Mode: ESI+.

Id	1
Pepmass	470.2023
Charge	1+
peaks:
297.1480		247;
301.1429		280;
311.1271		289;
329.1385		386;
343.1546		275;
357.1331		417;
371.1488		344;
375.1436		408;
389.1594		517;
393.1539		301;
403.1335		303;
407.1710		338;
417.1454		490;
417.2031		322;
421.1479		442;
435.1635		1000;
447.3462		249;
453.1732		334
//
Ion C22H32NO10+, likely [M+NH4]+ of C22H28O10; structure open. Estimated probability 0.97. RT = 5.8 min.
Assigned peaks: 297.1480 = C19H21O3+; 301.1429 = C18H21O4+; 311.1271 = C19H19O4+; 329.1385 = C19H21O5+; 343.1546 = C20H23O5+; 357.1331 = C20H21O6+; 371.1488 = C21H23O6+ loss of CH9NO4; 375.1436 = C20H23O7+ loss of C2H9NO3; 389.1594 = C21H25O7+ loss of CH7NO3; 393.1539 = C20H25O8+ loss of C2H7NO2; 407.1710 = C21H27O8+ loss of CH5NO2; 421.1479 = C21H25O9+ loss of CH7NO; 435.1635 = C22H27O9+ loss of H2O + NH3

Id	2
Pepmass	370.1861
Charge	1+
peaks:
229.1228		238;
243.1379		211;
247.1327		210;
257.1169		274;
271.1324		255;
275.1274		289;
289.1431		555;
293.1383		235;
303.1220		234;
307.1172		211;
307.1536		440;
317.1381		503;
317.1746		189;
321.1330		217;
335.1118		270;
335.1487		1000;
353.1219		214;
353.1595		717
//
Ion C18H28NO7+, likely [M+NH4]+ of C18H24O7; structure open. Estimated probability 0.96. RT = 5.8 min.
Assigned peaks: 229.1228 = C15H17O2+; 243.1379 = C16H19O2+; 247.1327 = C15H19O3+; 257.1169 = C16H17O3+; 271.1324 = C17H19O3+ loss of CH9NO4; 275.1274 = C16H19O4+ loss of C2H9NO3; 289.1431 = C17H21O4+ loss of CH7NO3; 293.1383 = C16H21O5+ loss of C2H7NO2; 303.1220 = C17H19O5+ loss of CH9NO2; 307.1172 = C16H19O6+ loss of C2H9NO; 307.1536 = C17H23O5+ loss of CH5NO2; 317.1381 = C18H21O5+ loss of 2 H2O + NH3; 321.1330 = C17H21O6+ loss of CH7NO; 335.1487 = C18H23O6+ loss of H2O + NH3; 353.1595 = C18H25O7+ loss of NH3

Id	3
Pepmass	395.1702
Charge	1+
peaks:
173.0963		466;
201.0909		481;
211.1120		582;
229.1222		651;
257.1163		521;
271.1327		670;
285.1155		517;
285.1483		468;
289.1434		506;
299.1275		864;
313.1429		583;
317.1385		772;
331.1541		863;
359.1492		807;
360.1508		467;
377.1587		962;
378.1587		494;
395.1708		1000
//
Composition C20H27O8+; not identified further. Estimated probability 1.00. RT = 5.8 min.
Assigned peaks: 173.0963 = C12H13O+; 201.0909 = C13H13O2+; 211.1120 = C15H15O+; 229.1222 = C15H17O2+; 257.1163 = C16H17O3+; 271.1327 = C17H19O3+; 285.1483 = C18H21O3+; 289.1434 = C17H21O4+; 299.1275 = C18H19O4+ loss of C2H8O4; 313.1429 = C19H21O4+ loss of CH6O4; 317.1385 = C18H21O5+ loss of C2H6O3; 331.1541 = C19H23O5+ loss of CH2O2 + H2O; 359.1492 = C20H23O6+ loss of 2 H2O; 377.1587 = C20H25O7+ loss of H2O; 395.1708 = C20H27O8+ precursor

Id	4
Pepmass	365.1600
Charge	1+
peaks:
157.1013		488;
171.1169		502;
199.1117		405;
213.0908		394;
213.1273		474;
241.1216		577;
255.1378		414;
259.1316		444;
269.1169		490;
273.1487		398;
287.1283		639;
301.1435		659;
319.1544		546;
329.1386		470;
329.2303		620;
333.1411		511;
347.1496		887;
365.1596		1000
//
Composition C19H25O7+; not identified further. Estimated probability 1.00. RT = 5.8 min.
Assigned peaks: 157.1013 = C12H13+; 171.1169 = C13H15+; 199.1117 = C14H15O+; 213.0908 = C14H13O2+; 213.1273 = C15H17O+; 241.1216 = C16H17O2+; 255.1378 = C17H19O2+; 269.1169 = C17H17O3+ loss of C2H8O4; 273.1487 = C17H21O3+ loss of C2H4O4; 287.1283 = C17H19O4+ loss of C2H6O3; 301.1435 = C18H21O4+ loss of CH2O2 + H2O; 319.1544 = C18H23O5+ loss of CH2O2; 329.1386 = C19H21O5+ loss of 2 H2O; 347.1496 = C19H23O6+ loss of H2O; 365.1596 = C19H25O7+ precursor

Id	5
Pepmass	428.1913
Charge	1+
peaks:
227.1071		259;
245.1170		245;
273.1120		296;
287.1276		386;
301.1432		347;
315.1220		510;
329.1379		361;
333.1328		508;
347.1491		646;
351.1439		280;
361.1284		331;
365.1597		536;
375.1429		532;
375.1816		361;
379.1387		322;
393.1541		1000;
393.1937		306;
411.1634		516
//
Ion C20H30NO9+, likely [M+NH4]+ of C20H26O9; structure open. Estimated probability 0.98. RT = 5.8 min.
Assigned peaks: 227.1071 = C15H15O2+; 245.1170 = C15H17O3+; 287.1276 = C17H19O4+; 301.1432 = C18H21O4+; 315.1220 = C18H19O5+; 329.1379 = C19H21O5+ loss of CH9NO4; 333.1328 = C18H21O6+ loss of C2H9NO3; 347.1491 = C19H23O6+ loss of CH7NO3; 351.1439 = C18H23O7+ loss of C2H7NO2; 361.1284 = C19H21O7+ loss of CH9NO2; 365.1597 = C19H25O7+ loss of CH5NO2; 375.1429 = C20H23O7+ loss of 2 H2O + NH3; 379.1387 = C19H23O8+ loss of CH7NO; 393.1541 = C20H25O8+ loss of H2O + NH3; 411.1634 = C20H27O9+ loss of NH3

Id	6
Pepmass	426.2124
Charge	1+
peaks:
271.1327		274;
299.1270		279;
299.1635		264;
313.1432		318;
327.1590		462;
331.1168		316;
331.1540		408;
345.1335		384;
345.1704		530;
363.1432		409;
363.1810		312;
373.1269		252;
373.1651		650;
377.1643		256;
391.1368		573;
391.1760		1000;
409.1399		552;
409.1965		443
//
Ion C21H32NO8+, likely [M+NH4]+ of C21H28O8; structure open. Estimated probability 0.95. RT = 5.8 min.
Assigned peaks: 299.1270 = C18H19O4+; 299.1635 = C19H23O3+; 313.1432 = C19H21O4+; 327.1590 = C20H23O4+ loss of CH9NO4; 331.1168 = C18H19O6+ loss of C3H13NO2; 331.1540 = C19H23O5+ loss of C2H9NO3; 345.1335 = C19H21O6+ loss of C2H11NO2; 345.1704 = C20H25O5+ loss of CH7NO3; 363.1432 = C19H23O7+ loss of C2H9NO; 363.1810 = C20H27O6+ loss of CH5NO2; 373.1651 = C21H25O6+ loss of 2 H2O + NH3; 391.1760 = C21H27O7+ loss of H2O + NH3

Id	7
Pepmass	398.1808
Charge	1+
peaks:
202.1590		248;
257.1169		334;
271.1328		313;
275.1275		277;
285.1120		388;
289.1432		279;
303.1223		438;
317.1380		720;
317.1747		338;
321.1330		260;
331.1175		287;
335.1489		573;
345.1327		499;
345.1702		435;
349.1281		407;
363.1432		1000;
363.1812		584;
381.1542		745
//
Composition C19H28NO8+; not identified further. Estimated probability 1.00. RT = 5.9 min.
Assigned peaks: 202.1590 = C14H20N+; 257.1169 = C16H17O3+; 271.1328 = C17H19O3+; 275.1275 = C16H19O4+; 285.1120 = C17H17O4+; 289.1432 = C17H21O4+; 303.1223 = C17H19O5+ loss of C2H9NO3; 317.1380 = C18H21O5+ loss of CH7NO3; 321.1330 = C17H21O6+ loss of C2H7NO2; 331.1175 = C18H19O6+ loss of CH9NO2; 335.1489 = C18H23O6+ loss of CH5NO2; 345.1327 = C19H21O6+ loss of 2 H2O + NH3; 349.1281 = C18H21O7+ loss of CH7NO; 363.1432 = C19H23O7+ loss of H2O + NH3; 381.1542 = C19H25O8+ loss of NH3

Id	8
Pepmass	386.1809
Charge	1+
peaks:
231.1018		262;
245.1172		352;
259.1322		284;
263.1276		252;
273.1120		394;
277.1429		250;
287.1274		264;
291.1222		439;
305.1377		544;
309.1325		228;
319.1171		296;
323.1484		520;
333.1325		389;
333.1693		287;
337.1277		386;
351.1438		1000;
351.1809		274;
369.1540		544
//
Ion C18H28NO8+, likely [M+NH4]+ of C18H24O8; structure open. Estimated probability 0.99. RT = 5.9 min.
Assigned peaks: 245.1172 = C15H17O3+; 259.1322 = C16H19O3+; 263.1276 = C15H19O4+; 273.1120 = C16H17O4+; 277.1429 = C16H21O4+; 287.1274 = C17H19O4+ loss of CH9NO4; 291.1222 = C16H19O5+ loss of C2H9NO3; 305.1377 = C17H21O5+ loss of CH7NO3; 309.1325 = C16H21O6+ loss of C2H7NO2; 319.1171 = C17H19O6+ loss of CH9NO2; 323.1484 = C17H23O6+ loss of CH5NO2; 333.1325 = C18H21O6+ loss of 2 H2O + NH3; 337.1277 = C17H21O7+ loss of CH7NO; 351.1438 = C18H23O7+ loss of H2O + NH3; 369.1540 = C18H25O8+ loss of NH3

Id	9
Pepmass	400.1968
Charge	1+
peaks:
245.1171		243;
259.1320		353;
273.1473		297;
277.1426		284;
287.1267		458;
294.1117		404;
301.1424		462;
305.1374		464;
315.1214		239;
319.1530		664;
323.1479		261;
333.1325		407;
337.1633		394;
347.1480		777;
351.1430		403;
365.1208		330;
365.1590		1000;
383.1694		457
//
Ion C19H30NO8+, likely [M+NH4]+ of C19H26O8; structure open. Estimated probability 0.98. RT = 5.9 min.
Assigned peaks: 259.1320 = C16H19O3+; 277.1426 = C16H21O4+; 287.1267 = C17H19O4+; 301.1424 = C18H21O4+ loss of CH9NO4; 305.1374 = C17H21O5+ loss of C2H9NO3; 315.1214 = C18H19O5+ loss of CH11NO3; 319.1530 = C18H23O5+ loss of CH7NO3; 323.1479 = C17H23O6+ loss of C2H7NO2; 333.1325 = C18H21O6+ loss of CH9NO2; 337.1633 = C18H25O6+ loss of CH5NO2; 347.1480 = C19H23O6+ loss of 2 H2O + NH3; 351.1430 = C18H23O7+ loss of CH7NO; 365.1590 = C19H25O7+ loss of H2O + NH3; 383.1694 = C19H27O8+ loss of NH3

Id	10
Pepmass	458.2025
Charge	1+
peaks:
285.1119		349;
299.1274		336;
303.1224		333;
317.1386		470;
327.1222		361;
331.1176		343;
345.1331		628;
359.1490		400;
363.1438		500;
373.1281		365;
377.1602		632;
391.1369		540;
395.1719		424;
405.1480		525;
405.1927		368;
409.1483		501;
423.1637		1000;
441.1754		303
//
Ion C21H32NO10+, likely [M+NH4]+ of C21H28O10; structure open. Estimated probability 0.98. RT = 5.9 min.
Assigned peaks: 299.1274 = C18H19O4+; 317.1386 = C18H21O5+; 327.1222 = C19H19O5+; 331.1176 = C18H19O6+; 345.1331 = C19H21O6+; 359.1490 = C20H23O6+ loss of CH9NO4; 363.1438 = C19H23O7+ loss of C2H9NO3; 373.1281 = C20H21O7+ loss of CH11NO3; 377.1602 = C20H25O7+ loss of CH7NO3; 409.1483 = C20H25O9+ loss of CH7NO; 423.1637 = C21H27O9+ loss of H2O + NH3; 441.1754 = C21H29O10+ loss of NH3

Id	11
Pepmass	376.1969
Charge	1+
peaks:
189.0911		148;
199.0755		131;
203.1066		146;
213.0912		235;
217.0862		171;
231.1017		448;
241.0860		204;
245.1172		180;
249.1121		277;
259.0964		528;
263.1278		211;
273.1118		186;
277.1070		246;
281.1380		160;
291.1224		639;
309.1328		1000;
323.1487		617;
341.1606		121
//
Ion C17H30NO8+, likely [M+NH4]+ of C17H26O8; structure open. Estimated probability 0.98. RT = 5.9 min.
Assigned peaks: 189.0911 = C12H13O2+; 199.0755 = C13H11O2+; 203.1066 = C13H15O2+; 213.0912 = C14H13O2+; 231.1017 = C14H15O3+; 245.1172 = C15H17O3+; 249.1121 = C14H17O4+; 259.0964 = C15H15O4+; 263.1278 = C15H19O4+; 273.1118 = C16H17O4+; 277.1070 = C15H17O5+ loss of C2H13NO3; 281.1380 = C15H21O5+ loss of C2H9NO3; 291.1224 = C16H19O5+ loss of CH11NO3; 309.1328 = C16H21O6+ loss of CH9NO2; 323.1487 = C17H23O6+ loss of 2 H2O + NH3; 341.1606 = C17H25O7+ loss of H2O + NH3

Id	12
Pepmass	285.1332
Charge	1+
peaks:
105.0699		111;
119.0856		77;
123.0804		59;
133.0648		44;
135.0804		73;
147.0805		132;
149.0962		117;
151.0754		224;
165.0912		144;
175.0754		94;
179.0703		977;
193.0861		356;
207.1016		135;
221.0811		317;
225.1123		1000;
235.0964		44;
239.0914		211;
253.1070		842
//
Ion C14H21O6+, likely [M+H]+ of C14H20O6; structure open. Estimated probability 0.99. RT = 5.9 min.
Assigned peaks: 105.0699 = C8H9+; 119.0856 = C9H11+; 123.0804 = C8H11O+; 133.0648 = C9H9O+; 135.0804 = C9H11O+; 147.0805 = C10H11O+; 149.0962 = C10H13O+; 151.0754 = C9H11O2+; 165.0912 = C10H13O2+; 175.0754 = C11H11O2+; 179.0703 = C10H11O3+; 193.0861 = C11H13O3+ loss of C3H8O3; 207.1016 = C12H15O3+ loss of C2H6O3; 221.0811 = C12H13O4+ loss of C2H8O2; 225.1123 = C12H17O4+ loss of C2H4O2; 235.0964 = C13H15O4+ loss of CH6O2; 239.0914 = C12H15O5+ loss of C2H6O; 253.1070 = C13H17O5+ loss of CH4O

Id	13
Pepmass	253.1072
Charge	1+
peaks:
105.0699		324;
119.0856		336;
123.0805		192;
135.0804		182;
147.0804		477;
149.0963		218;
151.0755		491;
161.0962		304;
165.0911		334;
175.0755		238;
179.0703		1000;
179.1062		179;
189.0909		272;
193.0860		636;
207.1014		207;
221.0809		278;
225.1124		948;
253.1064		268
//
Composition C13H17O5+; not identified further. Estimated probability 1.00. RT = 5.9 min.
Assigned peaks: 105.0699 = C8H9+; 119.0856 = C9H11+; 123.0805 = C8H11O+; 135.0804 = C9H11O+; 147.0804 = C10H11O+; 149.0963 = C10H13O+; 151.0755 = C9H11O2+; 161.0962 = C11H13O+ loss of C2H4O4; 165.0911 = C10H13O2+ loss of C3H4O3; 175.0755 = C11H11O2+ loss of C2H6O3; 179.0703 = C10H11O3+ loss of C3H6O2; 179.1062 = C11H15O2+ loss of C2H2O3; 189.0909 = C12H13O2+ loss of CH2O2 + H2O; 193.0860 = C11H13O3+ loss of C2H4O2; 207.1014 = C12H15O3+ loss of CH2O2; 221.0809 = C12H13O4+ loss of CH4O; 225.1124 = C12H17O4+ loss of CO; 253.1064 = C13H17O5+ precursor

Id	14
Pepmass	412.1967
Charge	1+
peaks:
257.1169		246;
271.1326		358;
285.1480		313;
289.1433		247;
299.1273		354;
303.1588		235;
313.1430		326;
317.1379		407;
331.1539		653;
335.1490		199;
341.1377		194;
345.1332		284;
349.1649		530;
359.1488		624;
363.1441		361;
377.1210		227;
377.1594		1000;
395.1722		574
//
Ion C20H30NO8+, likely [M+NH4]+ of C20H26O8; structure open. Estimated probability 0.97. RT = 6.0 min.
Assigned peaks: 271.1326 = C17H19O3+; 285.1480 = C18H21O3+; 289.1433 = C17H21O4+; 299.1273 = C18H19O4+; 303.1588 = C18H23O4+; 313.1430 = C19H21O4+ loss of CH9NO4; 317.1379 = C18H21O5+ loss of C2H9NO3; 331.1539 = C19H23O5+ loss of CH7NO3; 335.1490 = C18H23O6+ loss of C2H7NO2; 341.1377 = C20H21O5+ loss of H9NO3; 345.1332 = C19H21O6+ loss of CH9NO2; 349.1649 = C19H25O6+ loss of CH5NO2; 359.1488 = C20H23O6+ loss of 2 H2O + NH3; 363.1441 = C19H23O7+ loss of CH7NO; 377.1594 = C20H25O7+ loss of H2O + NH3

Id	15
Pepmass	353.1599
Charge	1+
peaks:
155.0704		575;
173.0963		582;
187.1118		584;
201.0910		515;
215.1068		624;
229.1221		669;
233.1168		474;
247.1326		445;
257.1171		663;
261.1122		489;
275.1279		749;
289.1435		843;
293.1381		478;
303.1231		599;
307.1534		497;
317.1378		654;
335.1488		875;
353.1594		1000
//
Ion C18H25O7+, likely [M+H]+ of C18H24O7; structure open. Estimated probability 0.96. RT = 6.0 min.
Assigned peaks: 155.0704 = C8H11O3+; 173.0963 = C12H13O+; 187.1118 = C13H15O+; 201.0910 = C13H13O2+; 215.1068 = C14H15O2+; 229.1221 = C15H17O2+; 233.1168 = C14H17O3+; 247.1326 = C15H19O3+; 257.1171 = C16H17O3+ loss of C2H8O4; 261.1122 = C15H17O4+ loss of C3H8O3; 275.1279 = C16H19O4+ loss of C2H6O3; 289.1435 = C17H21O4+ loss of CH2O2 + H2O; 293.1381 = C16H21O5+ loss of C2H4O2; 303.1231 = C17H19O5+ loss of CH6O2; 307.1534 = C17H23O5+ loss of CH2O2; 317.1378 = C18H21O5+ loss of 2 H2O; 335.1488 = C18H23O6+ loss of H2O; 353.1594 = C18H25O7+ precursor

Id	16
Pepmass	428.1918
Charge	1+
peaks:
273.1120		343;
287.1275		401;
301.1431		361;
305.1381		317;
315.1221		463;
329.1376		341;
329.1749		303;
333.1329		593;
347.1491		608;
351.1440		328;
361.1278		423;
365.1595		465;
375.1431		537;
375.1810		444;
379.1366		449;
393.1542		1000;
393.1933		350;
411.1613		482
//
Ion C20H30NO9+, likely [M+NH4]+ of C20H26O9; structure open. Estimated probability 0.98. RT = 6.0 min.
Assigned peaks: 287.1275 = C17H19O4+; 301.1431 = C18H21O4+; 305.1381 = C17H21O5+; 315.1221 = C18H19O5+; 329.1376 = C19H21O5+ loss of CH9NO4; 333.1329 = C18H21O6+ loss of C2H9NO3; 347.1491 = C19H23O6+ loss of CH7NO3; 351.1440 = C18H23O7+ loss of C2H7NO2; 361.1278 = C19H21O7+ loss of CH9NO2; 365.1595 = C19H25O7+ loss of CH5NO2; 375.1431 = C20H23O7+ loss of 2 H2O + NH3; 393.1542 = C20H25O8+ loss of H2O + NH3

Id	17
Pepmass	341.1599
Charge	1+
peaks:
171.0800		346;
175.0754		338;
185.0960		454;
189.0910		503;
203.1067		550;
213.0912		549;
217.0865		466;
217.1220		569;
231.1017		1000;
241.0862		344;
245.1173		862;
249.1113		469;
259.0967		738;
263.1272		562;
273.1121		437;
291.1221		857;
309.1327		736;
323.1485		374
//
Ion C17H25O7+, likely [M+H]+ of C17H24O7; structure open. Estimated probability 0.96. RT = 6.0 min.
Assigned peaks: 171.0800 = C12H11O+; 175.0754 = C11H11O2+; 185.0960 = C13H13O+; 189.0910 = C12H13O2+; 203.1067 = C13H15O2+; 213.0912 = C14H13O2+; 217.1220 = C14H17O2+; 231.1017 = C14H15O3+; 241.0862 = C15H13O3+; 245.1173 = C15H17O3+ loss of C2H8O4; 249.1113 = C14H17O4+ loss of C3H8O3; 259.0967 = C15H15O4+ loss of C2H10O3; 263.1272 = C15H19O4+ loss of C2H6O3; 273.1121 = C16H17O4+ loss of CH8O3; 291.1221 = C16H19O5+ loss of CH6O2; 309.1327 = C16H21O6+ loss of CH4O; 323.1485 = C17H23O6+ loss of H2O

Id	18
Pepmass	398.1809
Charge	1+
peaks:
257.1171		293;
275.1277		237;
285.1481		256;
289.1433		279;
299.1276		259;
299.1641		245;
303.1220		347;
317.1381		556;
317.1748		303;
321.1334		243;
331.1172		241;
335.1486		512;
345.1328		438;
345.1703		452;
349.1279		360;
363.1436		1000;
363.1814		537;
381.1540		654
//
Ion C19H28NO8+, likely [M+NH4]+ of C19H24O8; structure open. Estimated probability 0.99. RT = 6.0 min.
Assigned peaks: 257.1171 = C16H17O3+; 275.1277 = C16H19O4+; 285.1481 = C18H21O3+; 289.1433 = C17H21O4+; 299.1276 = C18H19O4+ loss of CH9NO4; 303.1220 = C17H19O5+ loss of C2H9NO3; 317.1381 = C18H21O5+ loss of CH7NO3; 321.1334 = C17H21O6+ loss of C2H7NO2; 331.1172 = C18H19O6+ loss of CH9NO2; 335.1486 = C18H23O6+ loss of CH5NO2; 345.1328 = C19H21O6+ loss of 2 H2O + NH3; 349.1279 = C18H21O7+ loss of CH7NO; 363.1436 = C19H23O7+ loss of H2O + NH3; 381.1540 = C19H25O8+ loss of NH3

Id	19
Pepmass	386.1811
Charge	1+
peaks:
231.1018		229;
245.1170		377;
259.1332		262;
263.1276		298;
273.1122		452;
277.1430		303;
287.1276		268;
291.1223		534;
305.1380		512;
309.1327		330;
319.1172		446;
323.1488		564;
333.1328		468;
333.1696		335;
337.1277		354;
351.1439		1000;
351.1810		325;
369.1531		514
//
Ion C18H28NO8+, likely [M+NH4]+ of C18H24O8; structure open. Estimated probability 1.00. RT = 6.0 min.
Assigned peaks: 245.1170 = C15H17O3+; 259.1332 = C16H19O3+; 263.1276 = C15H19O4+; 273.1122 = C16H17O4+; 277.1430 = C16H21O4+; 287.1276 = C17H19O4+ loss of CH9NO4; 291.1223 = C16H19O5+ loss of C2H9NO3; 305.1380 = C17H21O5+ loss of CH7NO3; 309.1327 = C16H21O6+ loss of C2H7NO2; 319.1172 = C17H19O6+ loss of CH9NO2; 323.1488 = C17H23O6+ loss of CH5NO2; 333.1328 = C18H21O6+ loss of 2 H2O + NH3; 337.1277 = C17H21O7+ loss of CH7NO; 351.1439 = C18H23O7+ loss of H2O + NH3; 369.1531 = C18H25O8+ loss of NH3

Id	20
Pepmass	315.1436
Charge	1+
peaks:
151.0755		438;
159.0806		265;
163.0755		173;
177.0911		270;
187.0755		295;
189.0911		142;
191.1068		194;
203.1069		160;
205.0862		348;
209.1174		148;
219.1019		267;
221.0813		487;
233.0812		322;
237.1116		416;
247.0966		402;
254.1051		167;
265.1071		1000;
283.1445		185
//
Ion C15H23O7+, likely [M+H]+ of C15H22O7; structure open. Estimated probability 0.96. RT = 6.0 min.
Assigned peaks: 151.0755 = C9H11O2+; 159.0806 = C11H11O+; 163.0755 = C10H11O2+; 177.0911 = C11H13O2+; 187.0755 = C12H11O2+; 189.0911 = C12H13O2+; 191.1068 = C12H15O2+; 203.1069 = C13H15O2+; 205.0862 = C12H13O3+; 209.1174 = C12H17O3+; 219.1019 = C13H15O3+ loss of C2H8O4; 221.0813 = C12H13O4+ loss of C3H10O3; 233.0812 = C13H13O4+ loss of C2H10O3; 237.1116 = C13H17O4+ loss of C2H6O3; 247.0966 = C14H15O4+ loss of CH8O3; 265.1071 = C14H17O5+ loss of CH6O2

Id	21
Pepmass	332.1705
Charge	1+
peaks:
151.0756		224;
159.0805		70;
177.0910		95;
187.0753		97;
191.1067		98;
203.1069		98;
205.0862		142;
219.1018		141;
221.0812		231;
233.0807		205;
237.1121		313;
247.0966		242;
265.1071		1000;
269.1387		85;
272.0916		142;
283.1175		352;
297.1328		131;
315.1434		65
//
Ion C15H26NO7+, likely [M+NH4]+ of C15H22O7; structure open. Estimated probability 0.98. RT = 6.0 min.
Assigned peaks: 151.0756 = C9H11O2+; 159.0805 = C11H11O+; 177.0910 = C11H13O2+; 187.0753 = C12H11O2+; 191.1067 = C12H15O2+; 203.1069 = C13H15O2+; 205.0862 = C12H13O3+; 219.1018 = C13H15O3+; 221.0812 = C12H13O4+; 233.0807 = C13H13O4+ loss of C2H13NO3; 237.1121 = C13H17O4+ loss of C2H9NO3; 247.0966 = C14H15O4+ loss of CH11NO3; 265.1071 = C14H17O5+ loss of CH9NO2; 269.1387 = C14H21O5+ loss of CH5NO2; 283.1175 = C14H19O6+ loss of CH7NO; 297.1328 = C15H21O6+ loss of H2O + NH3; 315.1434 = C15H23O7+ loss of NH3

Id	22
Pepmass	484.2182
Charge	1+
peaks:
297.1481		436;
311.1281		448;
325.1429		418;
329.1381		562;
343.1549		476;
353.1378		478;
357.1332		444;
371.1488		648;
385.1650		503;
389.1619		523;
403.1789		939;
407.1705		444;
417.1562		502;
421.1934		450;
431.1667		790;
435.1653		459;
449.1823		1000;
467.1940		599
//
Composition C23H34NO10+; not identified further. Estimated probability 1.00. RT = 6.0 min.
Assigned peaks: 325.1429 = C20H21O4+; 343.1549 = C20H23O5+; 353.1378 = C21H21O5+; 357.1332 = C20H21O6+; 371.1488 = C21H23O6+; 385.1650 = C22H25O6+ loss of CH9NO4; 407.1705 = C21H27O8+ loss of C2H7NO2; 421.1934 = C18H31NO10+•; 435.1653 = C22H27O9+ loss of CH7NO; 449.1823 = C23H29O9+ loss of H2O + NH3

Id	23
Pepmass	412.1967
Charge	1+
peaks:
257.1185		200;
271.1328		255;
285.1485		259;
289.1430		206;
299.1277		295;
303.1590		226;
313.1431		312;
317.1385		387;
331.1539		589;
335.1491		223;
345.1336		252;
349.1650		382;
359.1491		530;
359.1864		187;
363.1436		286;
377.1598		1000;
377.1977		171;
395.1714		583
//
Ion C20H30NO8+, likely [M+NH4]+ of C20H26O8; structure open. Estimated probability 0.96. RT = 6.0 min.
Assigned peaks: 271.1328 = C17H19O3+; 285.1485 = C18H21O3+; 289.1430 = C17H21O4+; 299.1277 = C18H19O4+; 303.1590 = C18H23O4+; 313.1431 = C19H21O4+ loss of CH9NO4; 317.1385 = C18H21O5+ loss of C2H9NO3; 331.1539 = C19H23O5+ loss of CH7NO3; 335.1491 = C18H23O6+ loss of C2H7NO2; 345.1336 = C19H21O6+ loss of CH9NO2; 349.1650 = C19H25O6+ loss of CH5NO2; 359.1491 = C20H23O6+ loss of 2 H2O + NH3; 363.1436 = C19H23O7+ loss of CH7NO; 377.1598 = C20H25O7+ loss of H2O + NH3; 395.1714 = C20H27O8+ loss of NH3

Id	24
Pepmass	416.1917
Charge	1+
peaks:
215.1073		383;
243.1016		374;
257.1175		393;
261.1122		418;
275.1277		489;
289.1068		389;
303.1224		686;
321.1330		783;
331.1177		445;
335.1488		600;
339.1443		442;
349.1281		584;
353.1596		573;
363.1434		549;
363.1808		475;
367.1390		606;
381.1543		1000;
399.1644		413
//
Ion C19H30NO9+, likely [M+NH4]+ of C19H26O9; structure open. Estimated probability 0.95. RT = 6.0 min.
Assigned peaks: 215.1073 = C14H15O2+; 257.1175 = C16H17O3+; 275.1277 = C16H19O4+; 289.1068 = C16H17O5+; 303.1224 = C17H19O5+; 321.1330 = C17H21O6+ loss of C2H9NO3; 331.1177 = C18H19O6+ loss of CH11NO3; 335.1488 = C18H23O6+ loss of CH7NO3; 339.1443 = C17H23O7+ loss of C2H7NO2; 349.1281 = C18H21O7+ loss of CH9NO2; 353.1596 = C18H25O7+ loss of CH5NO2; 363.1434 = C19H23O7+ loss of 2 H2O + NH3; 367.1390 = C18H23O8+ loss of CH7NO; 381.1543 = C19H25O8+ loss of H2O + NH3; 399.1644 = C19H27O9+ loss of NH3

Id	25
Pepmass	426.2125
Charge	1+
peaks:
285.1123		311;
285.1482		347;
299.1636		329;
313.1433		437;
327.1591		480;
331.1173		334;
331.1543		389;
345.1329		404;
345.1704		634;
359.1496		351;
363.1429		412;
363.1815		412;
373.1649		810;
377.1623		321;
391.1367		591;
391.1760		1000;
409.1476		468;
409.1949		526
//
Ion C21H32NO8+, likely [M+NH4]+ of C21H28O8; structure open. Estimated probability 0.97. RT = 6.1 min.
Assigned peaks: 285.1482 = C18H21O3+; 299.1636 = C19H23O3+; 313.1433 = C19H21O4+; 327.1591 = C20H23O4+ loss of CH9NO4; 331.1173 = C18H19O6+ loss of C3H13NO2; 331.1543 = C19H23O5+ loss of C2H9NO3; 345.1329 = C19H21O6+ loss of C2H11NO2; 345.1704 = C20H25O5+ loss of CH7NO3; 359.1496 = C20H23O6+ loss of CH9NO2; 363.1429 = C19H23O7+ loss of C2H9NO; 363.1815 = C20H27O6+ loss of CH5NO2; 373.1649 = C21H25O6+ loss of 2 H2O + NH3; 391.1760 = C21H27O7+ loss of H2O + NH3

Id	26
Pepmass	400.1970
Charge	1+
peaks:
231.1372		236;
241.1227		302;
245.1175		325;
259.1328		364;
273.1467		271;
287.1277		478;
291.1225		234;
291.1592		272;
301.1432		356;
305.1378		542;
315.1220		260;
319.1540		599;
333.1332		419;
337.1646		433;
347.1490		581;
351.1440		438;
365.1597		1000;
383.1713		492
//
Ion C19H30NO8+, likely [M+NH4]+ of C19H26O8; structure open. Estimated probability 0.97. RT = 6.1 min.
Assigned peaks: 231.1372 = C15H19O2+; 241.1227 = C16H17O2+; 259.1328 = C16H19O3+; 287.1277 = C17H19O4+; 291.1225 = C16H19O5+; 291.1592 = C17H23O4+; 301.1432 = C18H21O4+ loss of CH9NO4; 305.1378 = C17H21O5+ loss of C2H9NO3; 315.1220 = C18H19O5+ loss of CH11NO3; 319.1540 = C18H23O5+ loss of CH7NO3; 333.1332 = C18H21O6+ loss of CH9NO2; 337.1646 = C18H25O6+ loss of CH5NO2; 347.1490 = C19H23O6+ loss of 2 H2O + NH3; 351.1440 = C18H23O7+ loss of CH7NO; 365.1597 = C19H25O7+ loss of H2O + NH3; 383.1713 = C19H27O8+ loss of NH3

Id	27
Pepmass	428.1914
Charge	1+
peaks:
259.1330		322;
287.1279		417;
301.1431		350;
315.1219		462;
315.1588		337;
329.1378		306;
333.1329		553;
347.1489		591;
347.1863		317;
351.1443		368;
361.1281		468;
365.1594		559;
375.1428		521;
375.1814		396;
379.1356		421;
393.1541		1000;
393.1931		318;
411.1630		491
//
Ion C20H30NO9+, likely [M+NH4]+ of C20H26O9; structure open. Estimated probability 0.97. RT = 6.1 min.
Assigned peaks: 259.1330 = C16H19O3+; 287.1279 = C17H19O4+; 301.1431 = C18H21O4+; 315.1219 = C18H19O5+; 315.1588 = C19H23O4+; 329.1378 = C19H21O5+ loss of CH9NO4; 333.1329 = C18H21O6+ loss of C2H9NO3; 347.1489 = C19H23O6+ loss of CH7NO3; 351.1443 = C18H23O7+ loss of C2H7NO2; 361.1281 = C19H21O7+ loss of CH9NO2; 365.1594 = C19H25O7+ loss of CH5NO2; 375.1428 = C20H23O7+ loss of 2 H2O + NH3; 393.1541 = C20H25O8+ loss of H2O + NH3

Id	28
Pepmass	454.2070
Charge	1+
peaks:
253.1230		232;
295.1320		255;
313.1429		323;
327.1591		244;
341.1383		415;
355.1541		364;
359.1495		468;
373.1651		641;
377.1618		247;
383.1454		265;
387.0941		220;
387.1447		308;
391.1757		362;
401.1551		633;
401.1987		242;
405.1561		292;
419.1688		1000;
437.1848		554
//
Ion C22H32NO9+, likely [M+NH4]+ of C22H28O9; structure open. Likely class: Prenol lipids. Estimated probability 0.91. RT = 6.1 min.
Assigned peaks: 295.1320 = C19H19O3+; 313.1429 = C19H21O4+; 327.1591 = C20H23O4+; 341.1383 = C20H21O5+; 355.1541 = C21H23O5+ loss of CH9NO4; 359.1495 = C20H23O6+ loss of C2H9NO3; 373.1651 = C21H25O6+ loss of CH7NO3; 387.1447 = C21H23O7+ loss of CH9NO2; 391.1757 = C21H27O7+ loss of CH5NO2; 405.1561 = C21H25O8+ loss of CH7NO; 419.1688 = C22H27O8+ loss of H2O + NH3

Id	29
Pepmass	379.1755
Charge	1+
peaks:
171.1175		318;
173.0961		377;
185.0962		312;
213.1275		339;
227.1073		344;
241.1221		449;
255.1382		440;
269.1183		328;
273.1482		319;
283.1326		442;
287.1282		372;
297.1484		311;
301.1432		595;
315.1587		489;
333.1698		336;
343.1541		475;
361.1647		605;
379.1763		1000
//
Composition C20H27O7+; not identified further. Estimated probability 1.00. RT = 6.1 min.
Assigned peaks: 171.1175 = C13H15+; 173.0961 = C12H13O+; 185.0962 = C13H13O+; 213.1275 = C15H17O+; 227.1073 = C15H15O2+; 241.1221 = C16H17O2+; 255.1382 = C17H19O2+; 269.1183 = C17H17O3+; 273.1482 = C17H21O3+; 283.1326 = C18H19O3+ loss of C2H8O4; 287.1282 = C17H19O4+ loss of C3H8O3; 297.1484 = C19H21O3+ loss of CH6O4; 301.1432 = C18H21O4+ loss of C2H6O3; 315.1587 = C19H23O4+ loss of CH2O2 + H2O; 333.1698 = C19H25O5+ loss of CH2O2; 343.1541 = C20H23O5+ loss of 2 H2O; 361.1647 = C20H25O6+ loss of H2O; 379.1763 = C20H27O7+ precursor

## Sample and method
Source given for the study: environmental samples
Mass spectrometer: Q Exactive
Method: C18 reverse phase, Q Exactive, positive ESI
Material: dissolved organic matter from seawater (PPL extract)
Extract: solid phase extraction (PPL), methanol
Project: Lab ETNP 2017 and 2018
